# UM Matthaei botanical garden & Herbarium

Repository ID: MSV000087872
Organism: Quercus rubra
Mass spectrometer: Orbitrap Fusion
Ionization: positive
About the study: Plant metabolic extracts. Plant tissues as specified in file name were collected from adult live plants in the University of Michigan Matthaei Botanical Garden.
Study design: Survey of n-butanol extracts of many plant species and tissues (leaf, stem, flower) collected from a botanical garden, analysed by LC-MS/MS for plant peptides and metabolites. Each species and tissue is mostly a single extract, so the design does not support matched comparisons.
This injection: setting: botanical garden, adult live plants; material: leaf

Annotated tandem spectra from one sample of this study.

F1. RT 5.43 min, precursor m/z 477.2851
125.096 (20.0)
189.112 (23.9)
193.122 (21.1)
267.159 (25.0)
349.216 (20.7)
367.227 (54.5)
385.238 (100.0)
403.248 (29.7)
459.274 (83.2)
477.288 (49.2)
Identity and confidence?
Composition C27H41O7+; not identified further.
Peak assignments: 125.096 = C8H13O+; 189.112 = C9H17O4+; 193.122 = C12H17O2+; 267.159 = C15H23O4+; 349.216 = C24H29O2+ (loss of C3H12O5); 367.227 = C24H31O3+ (loss of C3H10O4); 385.238 = C24H33O4+ (loss of C3H8O3); 403.248 = C24H35O5+ (loss of C3H6O2); 459.274 = C27H39O6+ (loss of H2O); 477.288 = C27H41O7+ (precursor)

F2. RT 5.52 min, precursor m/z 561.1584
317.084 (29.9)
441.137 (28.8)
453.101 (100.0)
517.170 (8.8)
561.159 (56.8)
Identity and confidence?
Likely formula C25H30O13 ([M+Na]+, ion C25H30NaO13+).
Peak assignments: 317.084 = C11H18NaO9+; 441.137 = C18H26NaO11+ (loss of C7H4O2); 453.101 = C18H22NaO12+ (loss of C7H8O); 517.170 = C24H30NaO11+ (loss of CO2); 561.159 = C25H30NaO13+ (precursor)

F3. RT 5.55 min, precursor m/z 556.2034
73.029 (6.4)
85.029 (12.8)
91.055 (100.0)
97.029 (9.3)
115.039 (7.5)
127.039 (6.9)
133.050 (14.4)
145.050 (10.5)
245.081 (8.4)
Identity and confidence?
Likely formula C25H30O13 ([M+NH4]+, ion C25H34NO13+).
Structure candidates for C25H30O13 [M+NH4]+, most likely first: O=C(OCc1ccccc1)c1cc(O)ccc1OC1OC(COC2OCC(O)C(O)C2O)C(O)C(O)C1O (in silico) (8%); O=C(OCc1ccccc1)c1c(O)cccc1OC1OC(COC2OCC(O)C(O)C2O)C(O)C(O)C1O (in silico) (5%); O=C(OCc1ccccc1)c1ccc(OC2OC(COC3OCC(O)C(O)C3O)C(O)C(O)C2O)cc1O (4%); something else (83%)
Peak assignments: 73.029 = C3H5O2+; 85.029 = C4H5O2+; 91.055 = C7H7+; 97.029 = C5H5O2+; 115.039 = C5H7O3+; 127.039 = C6H7O3+; 133.050 = C5H9O4+; 145.050 = C6H9O4+; 245.081 = C14H13O4+

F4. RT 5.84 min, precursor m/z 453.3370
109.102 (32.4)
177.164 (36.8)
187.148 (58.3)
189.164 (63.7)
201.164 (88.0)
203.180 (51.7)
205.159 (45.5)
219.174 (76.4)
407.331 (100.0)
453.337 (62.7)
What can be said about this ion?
Composition C30H45O3+; not identified further. Likely class: Prenol lipids.
Peak assignments: 109.102 = C8H13+; 177.164 = C13H21+; 187.148 = C14H19+; 189.164 = C14H21+; 201.164 = C15H21+; 203.180 = C15H23+; 205.159 = C14H21O+; 219.174 = C15H23O+; 407.331 = C29H43O+ (loss of CH2O2); 453.337 = C30H45O3+ (precursor)

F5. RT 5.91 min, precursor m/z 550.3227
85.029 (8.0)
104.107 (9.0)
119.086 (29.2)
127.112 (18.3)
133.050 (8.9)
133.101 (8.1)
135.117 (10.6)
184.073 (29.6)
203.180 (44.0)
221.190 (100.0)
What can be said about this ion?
Likely formula C26H44O11 ([M+NH4]+, ion C26H48NO11+).
Peak assignments: 85.029 = C4H5O2+; 119.086 = C9H11+; 127.112 = C8H15O+; 133.050 = C5H9O4+; 133.101 = C10H13+; 135.117 = C10H15+; 184.073 = C9H12O4+•; 203.180 = C15H23+; 221.190 = C15H25O+

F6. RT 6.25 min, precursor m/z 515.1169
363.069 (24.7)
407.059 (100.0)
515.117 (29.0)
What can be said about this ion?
Likely formula C23H24O12 ([M+Na]+, ion C23H24NaO12+).
Peak assignments: 363.069 = C15H16NaO9+ (loss of C8H8O3); 407.059 = C16H16NaO11+ (loss of C7H8O); 515.117 = C23H24NaO12+ (precursor)

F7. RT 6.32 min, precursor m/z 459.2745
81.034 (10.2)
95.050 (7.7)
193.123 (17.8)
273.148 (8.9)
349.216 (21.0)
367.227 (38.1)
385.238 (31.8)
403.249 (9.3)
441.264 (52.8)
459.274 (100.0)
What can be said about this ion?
Composition C27H39O6+; not identified further.
Peak assignments: 81.034 = C5H5O+; 95.050 = C6H7O+; 193.123 = C12H17O2+; 273.148 = C17H21O3+ (loss of C10H18O3); 349.216 = C24H29O2+ (loss of C3H10O4); 367.227 = C24H31O3+ (loss of C3H8O3); 385.238 = C24H33O4+ (loss of C3H6O2); 403.249 = C24H35O5+ (loss of C3H4O); 441.264 = C27H37O5+ (loss of H2O); 459.274 = C27H39O6+ (precursor)

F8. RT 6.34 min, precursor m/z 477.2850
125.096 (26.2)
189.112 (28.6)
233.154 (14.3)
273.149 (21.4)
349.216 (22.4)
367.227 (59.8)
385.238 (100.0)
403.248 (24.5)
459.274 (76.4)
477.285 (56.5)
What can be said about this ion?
Composition C27H41O7+; not identified further.
Peak assignments: 125.096 = C8H13O+; 189.112 = C9H17O4+; 233.154 = C15H21O2+; 273.149 = C17H21O3+; 349.216 = C24H29O2+ (loss of C3H12O5); 367.227 = C24H31O3+ (loss of C3H10O4); 385.238 = C24H33O4+ (loss of C3H8O3); 403.248 = C24H35O5+ (loss of C3H6O2); 459.274 = C27H39O6+ (loss of H2O); 477.285 = C27H41O7+ (precursor)

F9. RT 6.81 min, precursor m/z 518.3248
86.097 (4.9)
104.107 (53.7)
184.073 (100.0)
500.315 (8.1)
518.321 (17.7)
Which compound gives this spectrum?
LPC 18:3, C26H48NO7P, [M+H]+; lysophosphatidylcholine by its class-specific fragments.
Peak assignments: 86.097 = C5H12N+; 104.107 = C5H14NO+; 184.073 = C5H15NO4P+; 500.315 = C26H47NO6P+ (loss of H2O); 518.321 = C26H49NO7P+ (precursor)

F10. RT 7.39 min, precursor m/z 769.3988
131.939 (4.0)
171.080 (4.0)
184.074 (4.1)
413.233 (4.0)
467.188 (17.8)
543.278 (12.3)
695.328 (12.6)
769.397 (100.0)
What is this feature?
Not annotated.

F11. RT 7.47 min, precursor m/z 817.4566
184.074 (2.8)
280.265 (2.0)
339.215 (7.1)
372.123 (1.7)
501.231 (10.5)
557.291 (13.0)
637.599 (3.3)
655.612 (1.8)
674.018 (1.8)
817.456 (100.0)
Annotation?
Unknown.

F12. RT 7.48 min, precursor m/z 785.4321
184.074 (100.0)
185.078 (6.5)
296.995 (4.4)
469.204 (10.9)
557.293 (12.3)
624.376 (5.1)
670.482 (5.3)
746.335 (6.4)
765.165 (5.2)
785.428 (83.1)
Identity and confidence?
Unassigned.

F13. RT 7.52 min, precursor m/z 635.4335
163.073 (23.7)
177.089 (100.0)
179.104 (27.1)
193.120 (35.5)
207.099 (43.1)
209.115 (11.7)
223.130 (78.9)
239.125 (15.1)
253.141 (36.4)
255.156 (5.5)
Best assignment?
Not annotated.

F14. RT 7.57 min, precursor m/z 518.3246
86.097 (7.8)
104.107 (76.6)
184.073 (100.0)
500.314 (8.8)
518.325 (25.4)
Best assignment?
[M+H]+ of LPC 18:3, C26H48NO7P (rule-based lipid annotation).
Peak assignments: 86.097 = C5H12N+; 104.107 = C5H14NO+; 184.073 = C5H15NO4P+; 500.314 = C26H47NO6P+ (loss of H2O); 518.325 = C26H49NO7P+ (precursor)

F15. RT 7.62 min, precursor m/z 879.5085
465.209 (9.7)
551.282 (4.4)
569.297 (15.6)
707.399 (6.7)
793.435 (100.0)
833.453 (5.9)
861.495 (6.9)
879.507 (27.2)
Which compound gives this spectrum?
No annotation.

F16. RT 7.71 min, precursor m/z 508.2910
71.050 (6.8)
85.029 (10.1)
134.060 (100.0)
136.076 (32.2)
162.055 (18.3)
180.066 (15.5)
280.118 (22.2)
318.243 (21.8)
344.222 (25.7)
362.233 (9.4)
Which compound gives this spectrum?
Likely formula C27H41NO8 ([M+H]+, ion C27H42NO8+).
Structure candidates for C27H41NO8 [M+H]+, most likely first: CCCCCCCCCCCC(=O)NC(=Cc1ccc(OC2OC(C)C(O)C(O)C2O)cc1)C(=O)O (in silico) (19%); something else (81%)
Peak assignments: 71.050 = C4H7O+; 85.029 = C4H5O2+; 134.060 = C8H8NO+; 136.076 = C8H10NO+; 162.055 = C9H8NO2+; 180.066 = C9H10NO3+; 280.118 = C14H18NO5+; 318.243 = C20H32NO2+ (loss of C7H10O6); 344.222 = C21H30NO3+ (loss of C6H12O5); 362.233 = C21H32NO4+ (loss of C6H10O4)

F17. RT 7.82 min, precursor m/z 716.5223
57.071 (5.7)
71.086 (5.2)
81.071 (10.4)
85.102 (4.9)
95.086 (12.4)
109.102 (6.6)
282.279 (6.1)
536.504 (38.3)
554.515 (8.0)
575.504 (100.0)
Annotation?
Lipid: PE 34:2 (C39H74NO8P, [M+H]+).
Peak assignments: 57.071 = C4H9+; 71.086 = C5H11+; 81.071 = C6H9+; 85.102 = C6H13+; 95.086 = C7H11+; 109.102 = C8H13+; 282.279 = C18H36NO+; 536.504 = C34H66NO3+ (loss of C5H9O5P); 554.515 = C34H68NO4+ (loss of C5H7O4P); 575.504 = C37H67O4+ (loss of C2H8NO4P)

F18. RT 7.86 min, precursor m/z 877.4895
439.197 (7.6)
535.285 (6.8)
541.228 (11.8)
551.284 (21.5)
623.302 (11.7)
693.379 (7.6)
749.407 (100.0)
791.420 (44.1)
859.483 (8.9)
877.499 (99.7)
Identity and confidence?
No annotation.

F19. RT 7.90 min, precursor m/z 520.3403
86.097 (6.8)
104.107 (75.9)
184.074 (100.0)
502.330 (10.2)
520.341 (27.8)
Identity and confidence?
Fragments are those of a lysophosphatidylcholine. Mass fits LPC 18:2, C26H50NO7P, as [M+H]+.
Peak assignments: 86.097 = C5H12N+; 104.107 = C5H14NO+; 184.074 = C5H15NO4P+; 502.330 = C26H49NO6P+ (loss of H2O); 520.341 = C26H51NO7P+ (precursor)

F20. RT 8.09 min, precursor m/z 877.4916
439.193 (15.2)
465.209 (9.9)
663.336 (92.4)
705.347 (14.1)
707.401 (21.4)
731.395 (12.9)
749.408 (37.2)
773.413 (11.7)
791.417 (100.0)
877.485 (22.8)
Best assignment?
Unassigned.

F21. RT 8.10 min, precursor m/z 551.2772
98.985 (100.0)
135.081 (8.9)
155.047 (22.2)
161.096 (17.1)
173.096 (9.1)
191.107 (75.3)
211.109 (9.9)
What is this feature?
Composition C29H44O8P+; not identified further.
Peak assignments: 98.985 = H4O4P+; 135.081 = C9H11O+; 155.047 = C4H12O4P+; 161.096 = C11H13O+; 173.096 = C12H13O+; 191.107 = C12H15O2+; 211.109 = C8H20O4P+

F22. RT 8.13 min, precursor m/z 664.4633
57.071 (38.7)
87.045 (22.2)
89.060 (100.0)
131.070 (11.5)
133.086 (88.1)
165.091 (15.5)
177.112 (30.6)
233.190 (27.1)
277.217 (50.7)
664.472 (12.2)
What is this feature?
Level 3: related to the [M+NH4]+ ion of Nonoxynol-9, CCCCCCCCCc1ccc(OCCOCCOCCOCCOCCOCCOCCOCCOCCO)cc1, with +CH2O (+30.0106 Da). Likely C34H62O11, observed as [M+NH4]+. The formula is firmer than the structure.
Peak assignments: 57.071 = C4H9+; 87.045 = C4H7O2+; 89.060 = C4H9O2+; 131.070 = C6H11O3+; 133.086 = C6H13O3+; 165.091 = C10H13O2+; 177.112 = C8H17O4+; 277.217 = C18H29O2+

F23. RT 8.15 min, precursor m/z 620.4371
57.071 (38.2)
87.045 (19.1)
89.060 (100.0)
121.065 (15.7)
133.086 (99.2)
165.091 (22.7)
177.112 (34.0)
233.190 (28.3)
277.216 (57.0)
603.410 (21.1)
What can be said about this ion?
Level 3: related to the [M+NH4]+ ion of Nonoxynol-9, CCCCCCCCCc1ccc(OCCOCCOCCOCCOCCOCCOCCOCCOCCO)cc1, with -CH2 (-14.0157 Da). Ion C32H62NO10+, neutral C32H58O10. Suggests one CH2 fewer (demethylated form or lower homolog). The formula is firmer than the structure.
Peak assignments: 57.071 = C4H9+; 87.045 = C4H7O2+; 89.060 = C4H9O2+; 121.065 = C8H9O+; 133.086 = C6H13O3+; 165.091 = C10H13O2+; 177.112 = C8H17O4+; 233.190 = C16H25O+; 277.216 = C18H29O2+; 603.410 = C32H59O10+ (loss of NH3)

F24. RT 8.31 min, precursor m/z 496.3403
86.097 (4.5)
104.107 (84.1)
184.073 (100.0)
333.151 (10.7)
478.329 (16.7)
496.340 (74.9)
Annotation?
Fragments are those of a lysophosphatidylcholine. Mass fits LPC 16:0, C24H50NO7P, as [M+H]+.
Peak assignments: 86.097 = C5H12N+; 104.107 = C5H14NO+; 184.073 = C5H15NO4P+; 478.329 = C24H49NO6P+ (loss of H2O); 496.340 = C24H51NO7P+ (precursor)

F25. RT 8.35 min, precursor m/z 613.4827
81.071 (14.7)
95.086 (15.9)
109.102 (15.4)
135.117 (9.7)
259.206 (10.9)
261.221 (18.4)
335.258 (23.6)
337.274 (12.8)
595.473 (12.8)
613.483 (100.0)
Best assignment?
Composition C39H65O5+; not identified further. Likely class: Glycerolipids.
Peak assignments: 81.071 = C6H9+; 95.086 = C7H11+; 109.102 = C8H13+; 135.117 = C10H15+; 259.206 = C18H27O+; 261.221 = C18H29O+; 335.258 = C21H35O3+; 337.274 = C21H37O3+; 595.473 = C39H63O4+ (loss of H2O); 613.483 = C39H65O5+ (precursor)

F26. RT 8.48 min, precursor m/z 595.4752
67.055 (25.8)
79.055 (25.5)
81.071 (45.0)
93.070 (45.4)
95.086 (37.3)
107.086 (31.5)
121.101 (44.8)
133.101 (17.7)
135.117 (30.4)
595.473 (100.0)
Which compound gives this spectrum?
Composition C39H63O4+; not identified further. Likely class: Glycerolipids.
Peak assignments: 67.055 = C5H7+; 79.055 = C6H7+; 81.071 = C6H9+; 93.070 = C7H9+; 95.086 = C7H11+; 107.086 = C8H11+; 121.101 = C9H13+; 133.101 = C10H13+; 135.117 = C10H15+; 595.473 = C39H63O4+ (precursor)
